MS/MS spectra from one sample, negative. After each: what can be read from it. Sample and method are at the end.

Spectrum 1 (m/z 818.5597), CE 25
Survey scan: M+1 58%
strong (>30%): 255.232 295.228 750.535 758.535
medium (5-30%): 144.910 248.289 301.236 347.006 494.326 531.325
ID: Unknown. Eluted at 5.5 min.

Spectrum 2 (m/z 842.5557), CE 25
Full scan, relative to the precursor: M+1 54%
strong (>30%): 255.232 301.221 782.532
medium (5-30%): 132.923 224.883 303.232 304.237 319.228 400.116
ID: Lipid PC 36:4;O (C44H80NO9P, [M+HCOO]-); chains and positions are not fixed. Estimated probability 0.92. Eluted at 5.5 min.
Annotated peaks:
- 255.232 = C16H31O2-
- 303.232 = C20H31O2-
- 319.228 = C20H31O3-
- 400.116 = C17H23NO8P-
- 782.532 = C43H77NO9P- loss of C2H4O2

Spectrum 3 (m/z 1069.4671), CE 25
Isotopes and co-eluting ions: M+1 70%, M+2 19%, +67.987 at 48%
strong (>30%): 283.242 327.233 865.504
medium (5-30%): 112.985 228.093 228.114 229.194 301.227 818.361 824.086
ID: Not annotated. Eluted at 5.5 min.

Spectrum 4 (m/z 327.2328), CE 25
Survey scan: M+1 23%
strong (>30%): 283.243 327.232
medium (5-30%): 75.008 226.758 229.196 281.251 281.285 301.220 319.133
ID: Likely formula C22H32O2 ([M-H]-, ion C22H31O2-). Estimated probability 0.95. Eluted at 5.6 min.
Annotated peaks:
- 229.196 = C17H25- loss of C5H6O2
- 283.243 = C21H31- loss of CO2
- 327.232 = precursor

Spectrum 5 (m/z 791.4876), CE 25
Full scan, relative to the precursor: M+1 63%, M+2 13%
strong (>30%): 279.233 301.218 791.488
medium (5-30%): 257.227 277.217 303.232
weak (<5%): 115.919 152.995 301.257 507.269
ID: [M-H]- of PG 18:2_20:5, C44H73O10P (rule-based lipid annotation). Eluted at 5.6 min.
Annotated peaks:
- 257.227 = C19H29-
- 277.217 = C18H29O2-
- 279.233 = C18H31O2-
- 301.218 = C20H29O2-
- 303.232 = C20H31O2-
- 791.488 = precursor

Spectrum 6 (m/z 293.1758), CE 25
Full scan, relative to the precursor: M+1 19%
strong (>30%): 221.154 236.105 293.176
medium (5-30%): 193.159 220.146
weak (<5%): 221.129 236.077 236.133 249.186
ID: The ion is C17H25O4-. Estimated probability 1.00. Eluted at 5.6 min.
Annotated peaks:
- 193.159 = C13H21O-
- 220.146 = C14H20O2-•
- 221.154 = C14H21O2- loss of C3H4O2
- 236.105 = C13H16O4-•
- 293.176 = precursor

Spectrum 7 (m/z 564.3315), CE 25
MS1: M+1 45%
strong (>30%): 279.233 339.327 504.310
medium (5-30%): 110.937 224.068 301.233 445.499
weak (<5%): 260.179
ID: Fragments are those of a lysophosphatidylcholine. Mass fits LPC 18:2, C26H50NO7P, as [M+HCOO]-. Double-bond position and branching are not determined. Eluted at 5.6 min.
Annotated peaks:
- 279.233 = C18H31O2-
- 504.310 = C25H47NO7P- loss of C2H4O2

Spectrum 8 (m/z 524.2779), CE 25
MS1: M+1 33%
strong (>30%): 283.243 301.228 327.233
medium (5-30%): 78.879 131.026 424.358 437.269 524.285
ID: Likely formula C27H44NO7P ([M-H]-, ion C27H43NO7P-). Class: Glycerophospholipids. Estimated probability 0.94. Eluted at 5.6 min.
Annotated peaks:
- 283.243 = C21H31-
- 327.233 = C22H31O2-
- 437.269 = C24H40NO4P-•

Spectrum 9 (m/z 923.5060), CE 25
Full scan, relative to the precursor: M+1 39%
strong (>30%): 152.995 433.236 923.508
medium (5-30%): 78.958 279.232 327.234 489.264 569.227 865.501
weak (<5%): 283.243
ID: Tentative: *OCC(O)COP(=O)(O)OCC(O)COP(=O)(O)OCC(O)CO* with * = 2 chains, 36:4 in total (C45H82O15P2, [M-H]-). Eluted at 5.6 min.
Annotated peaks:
- 152.995 = C3H6O5P-
- 279.232 = C18H31O2-
- 433.236 = C21H38O7P-
- 489.264 = C31H37O5-
- 923.508 = precursor

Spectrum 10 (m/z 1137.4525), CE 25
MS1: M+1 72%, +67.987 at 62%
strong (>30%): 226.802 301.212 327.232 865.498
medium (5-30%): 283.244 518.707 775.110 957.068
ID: No confident match or formula. Eluted at 5.6 min.

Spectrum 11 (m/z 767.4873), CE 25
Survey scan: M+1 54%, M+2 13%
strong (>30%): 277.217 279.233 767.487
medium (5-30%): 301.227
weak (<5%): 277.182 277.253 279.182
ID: [M-H]- of PG 18:2_18:3, C42H73O10P (rule-based lipid annotation). Eluted at 5.7 min.
Annotated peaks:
- 277.217 = C18H29O2-
- 279.233 = C18H31O2-
- 767.487 = precursor

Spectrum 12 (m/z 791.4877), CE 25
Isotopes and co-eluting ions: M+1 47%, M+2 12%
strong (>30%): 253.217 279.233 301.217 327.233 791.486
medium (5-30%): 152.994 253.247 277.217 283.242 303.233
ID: Tentative composition C44H72O10P-. Eluted at 5.7 min.
Annotated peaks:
- 253.217 = C16H29O2-
- 277.217 = C18H29O2-
- 279.233 = C18H31O2-
- 283.242 = C21H31-
- 301.217 = C20H29O2-
- 303.233 = C20H31O2-
- 327.233 = C22H31O2-
- 791.486 = precursor

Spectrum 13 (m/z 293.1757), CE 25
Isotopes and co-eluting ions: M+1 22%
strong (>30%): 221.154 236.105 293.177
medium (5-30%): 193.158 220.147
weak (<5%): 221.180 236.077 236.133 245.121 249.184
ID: Likely formula C17H26O4 ([M-H]-, ion C17H25O4-). Estimated probability 0.97. Eluted at 5.7 min.
Structure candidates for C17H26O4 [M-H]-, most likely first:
- CC(C)(C)C1=CC(O)(CCC(=O)O)C=C(C(C)(C)C)C1=O, p=0.36
- CCOC(=O)C1=CC(O)(C(C)(C)C)C(=O)C(C(C)(C)C)=C1, p=0.04
- (3,5-ditert-butyl-4-hydroxyphenyl) 3-hydroxypropanoate, CC(C)(C)c1cc(OC(=O)CCO)cc(C(C)(C)C)c1O, p=0.04
- something else, p=0.56
Annotated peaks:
- 220.147 = C14H20O2-•
- 221.154 = C14H21O2- loss of C3H4O2
- 236.105 = C13H16O4-•
- 293.177 = precursor

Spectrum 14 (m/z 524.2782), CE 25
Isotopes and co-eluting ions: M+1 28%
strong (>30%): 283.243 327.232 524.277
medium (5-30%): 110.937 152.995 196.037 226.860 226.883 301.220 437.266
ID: [M-H]- of LPE 22:6, C27H44NO7P (rule-based lipid annotation). Double-bond position and branching are not determined. Eluted at 5.7 min.
Annotated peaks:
- 152.995 = C3H6O5P-
- 196.037 = C5H11NO5P-
- 283.243 = C21H31-
- 327.232 = C22H31O2-
- 524.277 = precursor

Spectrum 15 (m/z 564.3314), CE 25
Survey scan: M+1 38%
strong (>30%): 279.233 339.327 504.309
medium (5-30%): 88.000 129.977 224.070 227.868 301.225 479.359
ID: [M+HCOO]- of LPC 18:2, C26H50NO7P (rule-based lipid annotation). Eluted at 5.7 min.
Annotated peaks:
- 129.977 = C3NO5-
- 224.070 = C7H15NO5P-
- 279.233 = C18H31O2-
- 504.309 = C25H47NO7P- loss of C2H4O2

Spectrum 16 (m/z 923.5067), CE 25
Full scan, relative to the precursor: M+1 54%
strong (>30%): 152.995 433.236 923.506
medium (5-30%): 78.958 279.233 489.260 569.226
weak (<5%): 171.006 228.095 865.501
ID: *OCC(O)COP(=O)(O)OCC(O)COP(=O)(O)OCC(O)CO* with * = 2 chains, 36:4 in total, C45H82O15P2, [M-H]- (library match). Sum composition; the individual chains are not resolved. Eluted at 5.7 min.
Annotated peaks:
- 78.958 = O3P-
- 152.995 = C3H6O5P-
- 171.006 = C3H8O6P-
- 279.233 = C18H31O2-
- 433.236 = C21H38O7P-
- 923.506 = precursor

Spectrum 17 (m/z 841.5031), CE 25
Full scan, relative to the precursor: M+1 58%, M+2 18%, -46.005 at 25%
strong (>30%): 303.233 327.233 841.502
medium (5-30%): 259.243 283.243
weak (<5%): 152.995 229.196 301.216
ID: Head-group and chain ions give phosphatidylglycerol (or its isomer BMP): PG 20:4_22:6, C48H75O10P, [M-H]-. Eluted at 5.8 min.
Annotated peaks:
- 259.243 = C19H31-
- 283.243 = C21H31-
- 303.233 = C20H31O2-
- 327.233 = C22H31O2-
- 841.502 = precursor

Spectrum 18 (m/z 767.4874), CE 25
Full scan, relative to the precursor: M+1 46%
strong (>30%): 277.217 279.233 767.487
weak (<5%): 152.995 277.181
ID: Lipid: PG 18:2_18:3 (C42H73O10P, [M-H]-). Chain lengths come from the fragments; sn-positions and double-bond positions are open. Eluted at 5.8 min.
Annotated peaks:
- 277.217 = C18H29O2-
- 279.233 = C18H31O2-
- 767.487 = precursor

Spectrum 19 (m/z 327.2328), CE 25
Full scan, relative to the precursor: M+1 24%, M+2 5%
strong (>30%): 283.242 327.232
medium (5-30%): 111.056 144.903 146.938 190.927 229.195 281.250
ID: The ion is C22H31O2-. Class: Fatty Acyls. Possibly formed in the source. Estimated probability 0.99. Eluted at 5.8 min.
Annotated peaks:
- 229.195 = C17H25- loss of C5H6O2
- 283.242 = C21H31- loss of CO2
- 327.232 = precursor

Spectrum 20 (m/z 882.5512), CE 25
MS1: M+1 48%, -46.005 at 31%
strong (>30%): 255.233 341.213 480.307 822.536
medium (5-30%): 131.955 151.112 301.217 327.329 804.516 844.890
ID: The ion is C47H81NO12P-. Class: Glycerophospholipids. Estimated probability 0.98. Eluted at 5.9 min.
Annotated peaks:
- 151.112 = C10H15O-
- 255.233 = C16H31O2-
- 301.217 = C20H29O2-
- 341.213 = C22H29O3-

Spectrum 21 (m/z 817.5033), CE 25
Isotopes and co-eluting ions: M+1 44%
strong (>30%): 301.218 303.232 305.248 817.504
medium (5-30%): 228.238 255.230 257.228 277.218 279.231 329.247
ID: Lipid: PG 40:8 (C46H75O10P, [M-H]-). Eluted at 5.9 min.
Annotated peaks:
- 257.228 = C19H29-
- 277.218 = C18H29O2-
- 301.218 = C20H29O2-
- 303.232 = C20H31O2-
- 305.248 = C20H33O2-
- 817.504 = precursor

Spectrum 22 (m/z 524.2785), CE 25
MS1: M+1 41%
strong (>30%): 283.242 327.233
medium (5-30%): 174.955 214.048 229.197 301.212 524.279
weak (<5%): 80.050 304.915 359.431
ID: Level 3: LPE 22:6 | C27H44NO7P | [M-H]-. Eluted at 5.9 min.
Annotated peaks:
- 80.050 = C5H6N-
- 214.048 = C5H13NO6P-
- 229.197 = C17H25-
- 283.242 = C21H31-
- 327.233 = C22H31O2-
- 524.279 = precursor

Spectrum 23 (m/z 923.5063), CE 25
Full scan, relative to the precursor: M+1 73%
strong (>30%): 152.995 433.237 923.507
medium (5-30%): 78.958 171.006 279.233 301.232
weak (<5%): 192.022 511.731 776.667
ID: Tentative: *OCC(O)COP(=O)(O)OCC(O)COP(=O)(O)OCC(O)CO* with * = 2 chains, 36:4 in total (C45H82O15P2, [M-H]-). Eluted at 5.9 min.
Annotated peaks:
- 152.995 = C3H6O5P-
- 171.006 = C3H8O6P-
- 279.233 = C18H31O2-
- 433.237 = C21H38O7P-
- 923.507 = precursor

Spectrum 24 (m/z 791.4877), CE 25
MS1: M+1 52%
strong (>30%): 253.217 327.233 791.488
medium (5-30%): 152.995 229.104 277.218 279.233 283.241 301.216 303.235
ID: Lipid: PG 16:1_22:6 (C44H73O10P, [M-H]-). Eluted at 5.9 min.
Annotated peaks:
- 253.217 = C16H29O2-
- 277.218 = C18H29O2-
- 279.233 = C18H31O2-
- 327.233 = C22H31O2-
- 791.488 = precursor

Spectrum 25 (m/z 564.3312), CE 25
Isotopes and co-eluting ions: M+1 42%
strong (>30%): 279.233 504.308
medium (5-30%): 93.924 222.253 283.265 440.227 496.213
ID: Level 3: LPC 18:2 | C26H50NO7P | [M+HCOO]-. Double-bond position and branching are not determined. Eluted at 5.9 min.
Annotated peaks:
- 279.233 = C18H31O2-
- 504.308 = C25H47NO7P- loss of C2H4O2

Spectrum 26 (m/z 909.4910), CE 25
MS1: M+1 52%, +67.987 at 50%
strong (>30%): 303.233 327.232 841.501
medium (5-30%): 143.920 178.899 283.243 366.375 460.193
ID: Not annotated. Eluted at 6.0 min.

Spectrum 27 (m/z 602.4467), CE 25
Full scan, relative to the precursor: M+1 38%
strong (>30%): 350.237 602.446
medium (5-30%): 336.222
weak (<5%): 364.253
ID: Likely formula C33H65NO6S ([M-H]-, ion C33H64NO6S-). Class: Fatty Acyls. Estimated probability 0.93. Eluted at 6.0 min.
Annotated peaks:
- 336.222 = C16H34NO4S-
- 350.237 = C17H36NO4S-
- 602.446 = precursor

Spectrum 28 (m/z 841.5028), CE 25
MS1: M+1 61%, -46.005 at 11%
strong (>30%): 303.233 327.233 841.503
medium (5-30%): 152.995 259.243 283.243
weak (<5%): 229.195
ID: Fragments are those of a phosphatidylglycerol (or its isomer BMP). Mass fits PG 20:4_22:6, C48H75O10P, as [M-H]-. Chain lengths come from the fragments; sn-positions and double-bond positions are open. Possibly an in-source product of scan 26. Eluted at 6.0 min.
Annotated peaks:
- 152.995 = C3H6O5P-
- 259.243 = C19H31-
- 283.243 = C21H31-
- 303.233 = C20H31O2-
- 327.233 = C22H31O2-
- 841.503 = precursor

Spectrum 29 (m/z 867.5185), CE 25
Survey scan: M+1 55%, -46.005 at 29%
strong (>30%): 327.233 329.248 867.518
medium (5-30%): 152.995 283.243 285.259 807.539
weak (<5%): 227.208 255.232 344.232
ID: Level 3: PG 22:5_22:6 | C50H77O10P | [M-H]-. Eluted at 6.0 min.
Annotated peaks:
- 152.995 = C3H6O5P-
- 255.232 = C16H31O2-
- 283.243 = C21H31-
- 285.259 = C21H33-
- 327.233 = C22H31O2-
- 329.248 = C22H33O2-
- 867.518 = precursor

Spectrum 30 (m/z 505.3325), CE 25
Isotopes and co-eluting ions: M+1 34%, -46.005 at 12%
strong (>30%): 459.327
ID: The ion is C33H45O4-. Estimated probability 0.98. Eluted at 6.0 min.
Annotated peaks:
- 459.327 = C32H43O2- loss of CH2O2

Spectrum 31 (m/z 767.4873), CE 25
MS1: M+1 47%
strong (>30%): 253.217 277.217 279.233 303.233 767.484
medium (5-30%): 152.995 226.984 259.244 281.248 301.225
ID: Fragments are those of a phosphatidylglycerol (or its isomer BMP). Mass fits PG 36:5, C42H73O10P, as [M-H]-. Eluted at 6.0 min.
Annotated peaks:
- 152.995 = C3H6O5P-
- 253.217 = C16H29O2-
- 259.244 = C19H31-
- 277.217 = C18H29O2-
- 279.233 = C18H31O2-
- 281.248 = C18H33O2-
- 303.233 = C20H31O2-
- 767.484 = precursor

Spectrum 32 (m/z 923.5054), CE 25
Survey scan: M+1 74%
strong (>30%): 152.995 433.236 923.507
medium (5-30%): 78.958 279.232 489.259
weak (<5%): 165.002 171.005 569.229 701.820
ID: DLCL 36:4, CCCCCC=CC=CCCCCCCCCC(=O)OCC(O)COP(=O)(O)OCC(O)COP(=O)(O)OCC(O)COC(=O)CCCCCCCCC=CC=CCCCCC or a close isomer (C45H82O15P2, [M-H]-). Class: Glycerophospholipids. Estimated probability 0.98. Eluted at 6.0 min.
Structure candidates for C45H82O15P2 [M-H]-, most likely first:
- DLCL 36:4, CCCCCC=CC=CCCCCCCCCC(=O)OCC(O)COP(=O)(O)OCC(O)COP(=O)(O)OCC(O)COC(=O)CCCCCCCCC=CC=CCCCCC, p=0.41
- something else, p=0.59
Annotated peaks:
- 152.995 = C3H6O5P-
- 171.005 = C3H8O6P-
- 279.232 = C18H31O2-
- 433.236 = C21H38O7P-
- 489.259 = C38H33-
- 569.229 = C24H43O11P2-
- 923.507 = precursor

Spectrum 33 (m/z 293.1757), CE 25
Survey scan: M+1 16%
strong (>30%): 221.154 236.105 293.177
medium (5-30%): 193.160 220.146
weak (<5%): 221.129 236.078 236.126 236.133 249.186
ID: The ion is C17H25O4-. Estimated probability 1.00. Eluted at 6.0 min.
Annotated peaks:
- 193.160 = C13H21O-
- 220.146 = C14H20O2-•
- 221.154 = C14H21O2- loss of C3H4O2
- 236.105 = C13H16O4-•
- 293.177 = precursor

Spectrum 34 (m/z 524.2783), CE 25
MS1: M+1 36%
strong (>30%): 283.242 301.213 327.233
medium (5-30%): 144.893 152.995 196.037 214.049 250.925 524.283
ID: Fragments are those of a lysophosphatidylethanolamine. Mass fits LPE 22:6, C27H44NO7P, as [M-H]-. Eluted at 6.1 min.
Annotated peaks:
- 196.037 = C5H11NO5P-
- 214.049 = C5H13NO6P-
- 327.233 = C22H31O2-
- 524.283 = precursor

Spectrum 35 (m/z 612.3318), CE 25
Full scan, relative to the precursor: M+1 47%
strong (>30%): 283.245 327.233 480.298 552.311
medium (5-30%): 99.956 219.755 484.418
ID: [M+HCOO]- of LPC 22:6, C30H50NO7P (rule-based lipid annotation). Eluted at 6.1 min.
Annotated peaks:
- 327.233 = C22H31O2-

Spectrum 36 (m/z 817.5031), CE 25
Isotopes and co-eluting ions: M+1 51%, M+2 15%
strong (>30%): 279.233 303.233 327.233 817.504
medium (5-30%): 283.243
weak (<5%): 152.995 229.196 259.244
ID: [M-H]- of PG 40:8, C46H75O10P (rule-based lipid annotation). Eluted at 6.1 min.
Annotated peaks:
- 152.995 = C3H6O5P-
- 279.233 = C18H31O2-
- 283.243 = C21H31-
- 303.233 = C20H31O2-
- 327.233 = C22H31O2-
- 817.504 = precursor

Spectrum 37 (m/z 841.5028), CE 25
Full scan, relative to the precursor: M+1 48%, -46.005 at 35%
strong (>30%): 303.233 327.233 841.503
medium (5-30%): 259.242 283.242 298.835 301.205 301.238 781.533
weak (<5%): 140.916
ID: The ion is C48H74O10P-. Class: Glycerophospholipids. Estimated probability 1.00. Eluted at 6.1 min.
Annotated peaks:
- 283.242 = C21H31-
- 301.238 = C17H33O4-
- 303.233 = C20H31O2-
- 327.233 = C22H31O2-
- 841.503 = precursor

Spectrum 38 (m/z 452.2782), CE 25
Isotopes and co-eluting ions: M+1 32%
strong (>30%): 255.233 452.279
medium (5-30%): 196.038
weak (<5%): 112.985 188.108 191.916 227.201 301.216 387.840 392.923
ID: Fragments are those of a lysophosphatidylethanolamine. Mass fits LPE 16:0, C21H44NO7P, as [M-H]-. Eluted at 6.1 min.
Annotated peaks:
- 196.038 = C5H11NO5P-
- 255.233 = C16H31O2-
- 452.279 = precursor

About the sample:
Acquired on: Thermo Q Exactive Plus Orbitrap
Run details: run type: pooled QC; method: negative mode, reversed phase C18; chromatography: Reversed phase; ACQUITY UPLC CSH C18 (100 x 2.1mm,1.7um); material: Liver
Data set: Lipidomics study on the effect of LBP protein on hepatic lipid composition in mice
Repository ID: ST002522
